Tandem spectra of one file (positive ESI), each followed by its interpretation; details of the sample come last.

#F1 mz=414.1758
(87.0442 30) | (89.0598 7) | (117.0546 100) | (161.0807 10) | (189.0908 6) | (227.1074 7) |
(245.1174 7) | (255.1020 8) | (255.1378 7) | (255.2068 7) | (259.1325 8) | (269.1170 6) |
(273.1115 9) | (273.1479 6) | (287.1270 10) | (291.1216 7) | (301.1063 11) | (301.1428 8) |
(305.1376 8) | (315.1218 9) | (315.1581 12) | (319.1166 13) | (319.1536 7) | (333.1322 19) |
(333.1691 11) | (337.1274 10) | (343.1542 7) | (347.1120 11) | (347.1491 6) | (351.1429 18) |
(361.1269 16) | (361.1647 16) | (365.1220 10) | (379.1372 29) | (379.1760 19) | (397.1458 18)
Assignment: Ion C19H28NO9+, likely [M+NH4]+ of C19H24O9; structure open. RT 315 s.
Peaks:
- 351.1429 C18H23O7+ (loss of CH5NO2)
- 347.1120 C18H19O7+ (loss of CH9NO2)
- 337.1274 C17H21O7+ (loss of C2H7NO2)
- 319.1536 C18H23O5+ (loss of CH5NO4)
- 305.1376 C17H21O5+ (loss of C2H7NO4)
- 301.1428 C18H21O4+ (loss of CH7NO5)
- 301.1063 C17H17O5+ (loss of C2H11NO4)
- 287.1270 C17H19O4+ (loss of C2H9NO5)
- 273.1479 C17H21O3+ (loss of C2H7NO6)
- 273.1115 C16H17O4+ (loss of C3H11NO5)
- 269.1170 C17H17O3+ (loss of C2H11NO6)
- 259.1325 C16H19O3+ (loss of C3H9NO6)
- 255.1378 C17H19O2+ (loss of C2H9NO7)
- 255.1020 C16H15O3+ (loss of C3H13NO6)
- 245.1174 C15H17O3+ (loss of C4H11NO6)
- 227.1074 C15H15O2+ (loss of C4H13NO7)
- 189.0908 C12H13O2+
- 161.0807 C7H13O4+
- 117.0546 C5H9O3+
- 89.0598 C4H9O2+
- 87.0442 C4H7O2+

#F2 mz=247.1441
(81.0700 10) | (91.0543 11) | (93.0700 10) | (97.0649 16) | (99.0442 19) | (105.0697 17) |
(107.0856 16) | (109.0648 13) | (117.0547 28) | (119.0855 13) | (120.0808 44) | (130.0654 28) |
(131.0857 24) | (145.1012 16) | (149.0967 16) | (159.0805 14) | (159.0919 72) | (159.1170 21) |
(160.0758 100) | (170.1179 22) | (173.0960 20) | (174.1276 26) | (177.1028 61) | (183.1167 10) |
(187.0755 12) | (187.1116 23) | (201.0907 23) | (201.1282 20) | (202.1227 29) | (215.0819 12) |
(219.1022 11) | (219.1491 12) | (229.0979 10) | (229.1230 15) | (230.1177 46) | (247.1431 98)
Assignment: Best ion formula, uncertain: C14H19N2O2+. RT 319 s.
Peaks:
- 247.1431 precursor
- 230.1177 C14H16NO2+ (loss of NH3)
- 219.1491 C13H19N2O+ (loss of CO)
- 202.1227 C13H16NO+ (loss of CH3NO)
- 201.0907 C13H13O2+ (loss of CH6N2)
- 187.1116 C13H15O+ (loss of CH4N2O)
- 187.0755 C12H11O2+ (loss of C2H8N2)
- 177.1028 C10H13N2O+ (loss of C4H6O)
- 174.1276 C12H16N+ (loss of C2H3NO2)
- 173.0960 C12H13O+ (loss of C2H6N2O)
- 170.1179 C9H16NO2+ (loss of C5H3N)
- 160.0758 C10H10NO+ (loss of C4H9NO)
- 159.1170 C12H15+ (loss of C2H4N2O2)
- 159.0919 C10H11N2+ (loss of C4H8O2)
- 159.0805 C11H11O+ (loss of C3H8N2O)
- 149.0967 C10H13O+ (loss of C4H6N2O)
- 145.1012 C11H13+ (loss of C3H6N2O2)
- 131.0857 C10H11+ (loss of C4H8N2O2)
- 130.0654 C9H8N+ (loss of C5H11NO2)
- 120.0808 C8H10N+ (loss of C6H9NO2)
- 119.0855 C9H11+ (loss of C5H8N2O2)
- 109.0648 C7H9O+ (loss of C7H10N2O)
- 107.0856 C8H11+ (loss of C6H8N2O2)
- 105.0697 C8H9+ (loss of C6H10N2O2)
- 99.0442 C5H7O2+ (loss of C9H12N2)
- 97.0649 C6H9O+ (loss of C8H10N2O)
- 93.0700 C7H9+ (loss of C7H10N2O2)
- 91.0543 C7H7+ (loss of C7H12N2O2)
- 81.0700 C6H9+ (loss of C8H10N2O2)

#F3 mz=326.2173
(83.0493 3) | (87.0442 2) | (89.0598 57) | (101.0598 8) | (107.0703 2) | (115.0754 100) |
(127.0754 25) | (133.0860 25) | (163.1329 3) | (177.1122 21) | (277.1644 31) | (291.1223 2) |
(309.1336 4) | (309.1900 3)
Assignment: Ion C14H32NO7+, likely [M+NH4]+ of C14H28O7; structure open. RT 315 s.
Peaks:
- 277.1644 C13H25O6+ (loss of CH7NO)
- 177.1122 C8H17O4+ (loss of C6H15NO3)
- 133.0860 C6H13O3+ (loss of C8H19NO4)
- 127.0754 C7H11O2+ (loss of C7H21NO5)
- 115.0754 C6H11O2+
- 101.0598 C5H9O2+
- 89.0598 C4H9O2+

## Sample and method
Source given for the study: environmental samples
Acquired on: Q Exactive
This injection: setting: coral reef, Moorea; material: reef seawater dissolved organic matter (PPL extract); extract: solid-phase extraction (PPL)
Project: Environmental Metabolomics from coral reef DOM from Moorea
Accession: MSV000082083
